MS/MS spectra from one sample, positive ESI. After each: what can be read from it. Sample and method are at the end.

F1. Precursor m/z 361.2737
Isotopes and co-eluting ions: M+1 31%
DOMINANT, >30%: 57.034 [C3H5O+] 67.055 [C5H7+] 69.071 [C5H9+] 79.055 [C6H7+] 81.070 [C6H9+] 91.055 [C7H7+] 93.070 [C7H9+] 95.086 [C7H11+] 105.070 [C8H9+] 107.086 [C8H11+] 119.086 [C9H11+] 121.102 [C9H13+] 129.018 129.055 [C6H9O3+] 133.102 [C10H13+] 361.273 [C23H37O3+ (precursor)] | INTERMEDIATE, 5-30%: 55.055 [C4H7+] 97.065 [C6H9O+] 109.102 [C8H13+] 131.086 [C10H11+] 147.117 [C11H15+] 203.180 [C15H23+]
Interpretation: Ion formula C23H37O3+; adduct and structure open. Observed at 147 s.

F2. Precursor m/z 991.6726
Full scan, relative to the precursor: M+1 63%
DOMINANT, >30%: 184.074 [C5H15NO4P+] | INTERMEDIATE, 5-30%: 496.341 [C24H51NO7P+] | MINOR, <5%: 86.097 104.108 [C5H14NO+] 478.328 507.274
Interpretation: Ion formula C48H101N2O14P2+; adduct and structure open. Likely class: Glycerophospholipids. Observed at 188 s.

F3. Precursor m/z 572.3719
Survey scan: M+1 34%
DOMINANT, >30%: 184.074 [C5H15NO4P+] | INTERMEDIATE, 5-30%: 86.097 [C5H12N+] 104.107 [C5H14NO+] | MINOR, <5%: 60.082 125.000 215.181 572.373 [C30H55NO7P+ (precursor)]
Interpretation: [M+H]+ of LPC 22:4, C30H54NO7P (rule-based lipid annotation). Observed at 195 s.

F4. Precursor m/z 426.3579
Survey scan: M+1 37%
DOMINANT, >30%: 85.029 [C4H5O2+] 426.358 [C25H48NO4+ (precursor)] | INTERMEDIATE, 5-30%: 60.082 [C3H10N+] | MINOR, <5%: 144.102 215.955 215.982 265.253 367.285 [C22H39O4+ (C3H9N lost)]
Interpretation: Ion formula C25H48NO4+; adduct and structure open. Observed at 196 s.

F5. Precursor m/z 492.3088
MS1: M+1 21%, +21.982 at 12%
DOMINANT, >30%: 184.074 [C5H15NO4P+] | INTERMEDIATE, 5-30%: 86.097 [C5H12N+] 104.108 [C5H14NO+] | MINOR, <5%: 97.011
Interpretation: Lipid: LPC 16:2 (C24H46NO7P, [M+H]+). Double-bond position and branching are not determined. Observed at 111 s.

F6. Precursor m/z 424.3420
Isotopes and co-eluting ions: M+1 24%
DOMINANT, >30%: 85.029 [C4H5O2+] 424.343 [C25H46NO4+ (precursor)] | INTERMEDIATE, 5-30%: 60.082 [C3H10N+] 69.071 [C5H9+] 83.086 [C6H11+] | MINOR, <5%: 55.055 57.071 81.070 89.060 95.086 97.102 [C7H13+] 144.103 215.963 215.989
Interpretation: Ion formula C25H46NO4+; adduct and structure open. Likely class: Fatty Acyls. Observed at 145 s.

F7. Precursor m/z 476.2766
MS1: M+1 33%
DOMINANT, >30%: 335.258 [C21H35O3+] | INTERMEDIATE, 5-30%: 67.055 [C5H7+] 69.071 [C5H9+] 81.071 [C6H9+] 86.097 93.071 [C7H9+] 95.086 [C7H11+] 107.086 [C8H11+] 109.102 [C8H13+] 121.102 [C9H13+] 125.000 135.117 [C10H15+] 163.016 [C5H8O4P+] 417.242 [C21H38O6P+ (C2H5NO lost)] | MINOR, <5%: 55.055 62.061 [C2H8NO+] 79.055 83.086 123.117 133.101 261.223 304.264
Interpretation: lysophosphatidylethanolamine; LPE 18:3; C23H42NO7P; [M+H]+. Observed at 131 s.

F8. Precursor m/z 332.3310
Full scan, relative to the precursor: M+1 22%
DOMINANT, >30%: 332.332 [C23H42N+ (precursor)] | INTERMEDIATE, 5-30%: 58.066 [C3H8N+] 91.055 [C7H7+] 240.269 [C16H34N+ (C7H8 lost)] | MINOR, <5%: 119.086 216.916 292.099 312.109
Interpretation: Ion formula C23H42N+; adduct and structure open. Likely class: Benzene and substituted derivatives. Observed at 142 s.

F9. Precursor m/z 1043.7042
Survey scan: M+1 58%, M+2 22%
DOMINANT, >30%: 184.074 [C5H15NO4P+] | INTERMEDIATE, 5-30%: 522.357 | MINOR, <5%: 86.097 [C5H12N+] 104.107
Interpretation: Ion formula C52H105N2O14P2+; adduct and structure open. Likely class: Glycerophospholipids. Observed at 196 s.

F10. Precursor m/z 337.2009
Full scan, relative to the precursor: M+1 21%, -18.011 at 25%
DOMINANT, >30%: 111.081 [C7H11O+] 149.096 [C10H13O+] | INTERMEDIATE, 5-30%: 55.055 [C4H7+] 57.034 [C3H5O+] 57.071 [C4H9+] 67.055 [C5H7+] 69.071 [C5H9+] 71.050 [C4H7O+] 79.055 [C6H7+] 81.071 [C6H9+] 83.086 [C6H11+] 85.065 [C5H9O+] 93.070 [C7H9+] 95.086 [C7H11+] 107.086 [C8H11+] 109.065 [C7H9O+] 109.102 [C8H13+] 127.076 [C7H11O2+] 133.101 [C10H13+] 153.091 [C9H13O2+] 171.102 [C9H15O3+] 215.272
Interpretation: Ion formula C19H29O5+; adduct and structure open. Possibly formed in the source. Observed at 179 s.

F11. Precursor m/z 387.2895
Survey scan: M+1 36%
DOMINANT, >30%: 105.070 [C8H9+] | INTERMEDIATE, 5-30%: 55.055 [C4H7+] 57.034 [C3H5O+] 67.055 [C5H7+] 69.071 [C5H9+] 79.055 [C6H7+] 81.071 [C6H9+] 91.055 [C7H7+] 93.070 [C7H9+] 95.086 [C7H11+] 107.086 [C8H11+] 109.102 [C8H13+] 117.070 [C9H9+] 119.086 [C9H11+] 121.102 [C9H13+] 131.086 [C10H11+] 133.101 [C10H13+] 145.101 [C11H13+] 147.117 [C11H15+] 268.264 331.131 387.291 [C25H39O3+ (precursor)]
Interpretation: Ion formula C25H39O3+; adduct and structure open. Observed at 171 s.

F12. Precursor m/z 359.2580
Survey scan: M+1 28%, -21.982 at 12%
DOMINANT, >30%: 57.034 [C3H5O+] 67.055 [C5H7+] 79.055 [C6H7+] 81.071 [C6H9+] 91.055 [C7H7+] 93.070 [C7H9+] 95.086 [C7H11+] 105.070 [C8H9+] 107.086 [C8H11+] 117.070 [C9H9+] 119.086 [C9H11+] 121.102 [C9H13+] 129.055 [C6H9O3+] 131.086 [C10H11+] 133.101 [C10H13+] 145.101 [C11H13+] 240.232 359.257 [C23H35O3+ (precursor)] | INTERMEDIATE, 5-30%: 55.055 [C4H7+] 69.071 [C5H9+] 109.102 [C8H13+] 159.117 [C12H15+]
Interpretation: Ion formula C23H35O3+; adduct and structure open. Observed at 119 s.

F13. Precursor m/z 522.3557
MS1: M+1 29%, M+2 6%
DOMINANT, >30%: 184.074 [C5H15NO4P+] | MINOR, <5%: 86.097 [C5H12N+] 215.747
Interpretation: Ion formula C26H53NO7P+; adduct and structure open. Likely class: Glycerophospholipids. Observed at 191 s.

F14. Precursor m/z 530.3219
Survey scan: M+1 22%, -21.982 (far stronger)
DOMINANT, >30%: 86.097 [C5H12N+] 146.982 [C2H5NaO4P+] 325.274 [C20H37O3+] 471.249 [C22H41NaO7P+ (C3H9N lost)] | INTERMEDIATE, 5-30%: 104.108 [C5H14NO+] 530.322 [C25H50NNaO7P+ (precursor)] | MINOR, <5%: 69.071 81.070 83.086 95.086 97.102 103.039 121.101 135.117 184.074 347.256 [C20H36NaO3+]
Interpretation: Lipid LPC 17:1 (C25H50NO7P, [M+Na]+); chains and positions are not fixed. Observed at 165 s.

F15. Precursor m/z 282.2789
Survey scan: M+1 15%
DOMINANT, >30%: 282.279 [C18H36NO+ (precursor)] | INTERMEDIATE, 5-30%: 211.206 [C14H27O+ (C4H9N lost)] | MINOR, <5%: 57.071 [C4H9+] 67.055 [C5H7+] 69.071 [C5H9+] 71.086 [C5H11+] 72.081 [C4H10N+] 81.070 [C6H9+] 83.086 [C6H11+] 85.102 [C6H13+] 95.086 [C7H11+] 97.102 [C7H13+] 109.102 [C8H13+] 111.117 [C8H15+] 123.117 [C9H15+] 137.133 [C10H17+] 193.195 [C14H25+ (C4H11NO lost)] 228.233 [C14H30NO+ (C4H6 lost)] 240.231
Interpretation: Ion formula C18H36NO+; adduct and structure open. Observed at 128 s.

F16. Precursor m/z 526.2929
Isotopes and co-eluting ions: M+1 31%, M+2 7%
DOMINANT, >30%: 86.097 337.274 [C21H37O3+] 385.274 [C25H37O3+] 467.274 | INTERMEDIATE, 5-30%: 67.055 [C5H7+] 69.071 [C5H9+] 79.055 [C6H7+] 81.070 [C6H9+] 91.055 [C7H7+] 93.070 [C7H9+] 95.086 [C7H11+] 105.070 [C8H9+] 107.086 [C8H11+] 109.102 [C8H13+] 117.070 [C9H9+] 119.086 [C9H11+] 121.102 [C9H13+] 131.008 131.086 [C10H11+] 133.102 [C10H13+] 145.102 [C11H13+] 343.282
Interpretation: Level 3: LPE 22:6 | C27H44NO7P | [M+H]+. Observed at 145 s.

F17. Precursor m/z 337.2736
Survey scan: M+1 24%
DOMINANT, >30%: 67.055 [C5H7+] 69.071 [C5H9+] 81.071 [C6H9+] 83.086 [C6H11+] 95.086 [C7H11+] 109.102 [C8H13+] 337.274 [C21H37O3+ (precursor)] | INTERMEDIATE, 5-30%: 55.055 [C4H7+] 57.034 [C3H5O+] 79.055 [C6H7+] 91.055 [C7H7+] 93.071 [C7H9+] 97.102 [C7H13+] 105.070 [C8H9+] 107.086 [C8H11+] 119.086 [C9H11+] 121.102 [C9H13+] 123.117 [C9H15+] 133.101 [C10H13+] 135.116 [C10H15+] 147.117 [C11H15+] 215.189
Interpretation: Ion formula C21H37O3+; adduct and structure open. Observed at 151 s.

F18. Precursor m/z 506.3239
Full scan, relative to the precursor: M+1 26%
DOMINANT, >30%: 184.074 [C5H15NO4P+] | INTERMEDIATE, 5-30%: 86.097 [C5H12N+] 104.108 [C5H14NO+] | MINOR, <5%: 125.000 215.172 215.199 506.323 [C25H49NO7P+ (precursor)]
Interpretation: [M+H]+ of LPC 17:2, C25H48NO7P (rule-based lipid annotation). Observed at 134 s.

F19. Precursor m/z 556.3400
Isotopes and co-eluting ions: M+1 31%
DOMINANT, >30%: 184.074 [C5H15NO4P+] | INTERMEDIATE, 5-30%: 86.097 [C5H12N+] 104.107 [C5H14NO+] 497.207 | MINOR, <5%: 60.081 89.060 125.000 162.956
Interpretation: Lipid: LPC 21:5 (C29H50NO7P, [M+H]+). Double-bond position and branching are not determined. Observed at 135 s.

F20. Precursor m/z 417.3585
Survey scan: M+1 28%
DOMINANT, >30%: 417.359 [C25H45N4O+ (precursor)] | INTERMEDIATE, 5-30%: 72.081 [C4H10N+] 114.103 [C5H12N3+] 358.311 400.333 [C25H42N3O+ (NH3 lost)] | MINOR, <5%: 67.055 81.071 [C6H9+] 93.070 95.086 [C7H11+] 97.077 [C5H9N2+] 105.070 107.086 109.102 [C8H13+] 115.087 [C5H11N2O+] 119.086 121.101 133.101 [C10H13+] 145.101 147.117 [C11H15+] 203.180 357.327 [C24H41N2+ (CH4N2O lost)] 399.327
Interpretation: Level 3: related to the [M+H]+ ion of a known compound, CCCCCCCCCCCCCC(=O)NCCCCN=C(N)N, with +C6H4 (+76.0313 Da). Formula C25H44N4O, [M+H]+. Treat the relationship as a lead only. Observed at 154 s.

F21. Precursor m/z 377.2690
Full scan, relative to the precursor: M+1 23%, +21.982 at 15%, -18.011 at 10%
DOMINANT, >30%: 201.164 [C15H21+] 267.211 [C20H27+] 285.222 [C20H29O+ (C3H8O3 lost)] 377.269 [C23H37O4+ (precursor)] | INTERMEDIATE, 5-30%: 81.071 [C6H9+] 95.086 [C7H11+] 109.102 [C8H13+] 119.086 [C9H11+] 121.102 [C9H13+] 131.086 [C10H11+] 133.101 [C10H13+] 135.117 [C10H15+] 145.101 [C11H13+] 147.117 [C11H15+] 159.117 [C12H15+] 161.133 [C12H17+] 173.133 [C13H17+] 175.149 [C13H19+] 185.132 [C14H17+] 187.148 [C14H19+] 243.211 [C18H27+] 303.232
Interpretation: Ion formula C23H37O4+; adduct and structure open. Possibly formed in the source. Observed at 177 s.

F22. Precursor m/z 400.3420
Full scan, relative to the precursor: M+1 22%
DOMINANT, >30%: 85.029 [C4H5O2+] 400.343 [C23H46NO4+ (precursor)] | INTERMEDIATE, 5-30%: 60.082 [C3H10N+] 214.991 341.268 | MINOR, <5%: 144.102 215.016 239.238 283.262 297.298
Interpretation: Ion formula C23H46NO4+; adduct and structure open. Likely class: Fatty Acyls. Observed at 187 s.

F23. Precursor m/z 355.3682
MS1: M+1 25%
DOMINANT, >30%: 296.295 [C19H38NO+ (C3H9N lost)] 355.369 [C22H47N2O+ (precursor)] | INTERMEDIATE, 5-30%: 72.081 [C4H10N+] | MINOR, <5%: 60.081
Interpretation: C22H47N2O+; most likely C22H47N2O as [M]+. No structure assigned. Observed at 145 s.

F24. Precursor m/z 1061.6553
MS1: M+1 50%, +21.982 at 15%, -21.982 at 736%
DOMINANT, >30%: 104.108 [C5H14NO+] 146.982 [C2H5NaO4P+] 184.074 337.274 [C19H38NaO3+] 483.249 542.323 | INTERMEDIATE, 5-30%: 86.097 [C5H12N+] 359.256 [C18H35N2O5+] | MINOR, <5%: 198.090 520.341 703.305
Interpretation: Ion formula C52H100N2NaO14P2+; adduct and structure open. Likely class: Glycerophospholipids. Observed at 153 s.

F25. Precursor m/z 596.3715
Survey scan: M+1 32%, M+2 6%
DOMINANT, >30%: 184.074 [C5H15NO4P+] | INTERMEDIATE, 5-30%: 86.097 [C5H12N+] 104.107 [C5H14NO+] | MINOR, <5%: 125.000
Interpretation: [M+H]+ of LPC 24:6, C32H54NO7P (rule-based lipid annotation). Observed at 171 s.

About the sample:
Source: Danio rerio
Mass spectrometer: Thermo Q Exactive HF-X Orbitrap
Study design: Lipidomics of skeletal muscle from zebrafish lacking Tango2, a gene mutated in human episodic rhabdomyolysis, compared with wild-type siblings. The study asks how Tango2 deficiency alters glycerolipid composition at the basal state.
Genotype: tango2 mutant
Method: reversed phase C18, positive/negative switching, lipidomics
Time: 4 weeks
Material: muscle
Sample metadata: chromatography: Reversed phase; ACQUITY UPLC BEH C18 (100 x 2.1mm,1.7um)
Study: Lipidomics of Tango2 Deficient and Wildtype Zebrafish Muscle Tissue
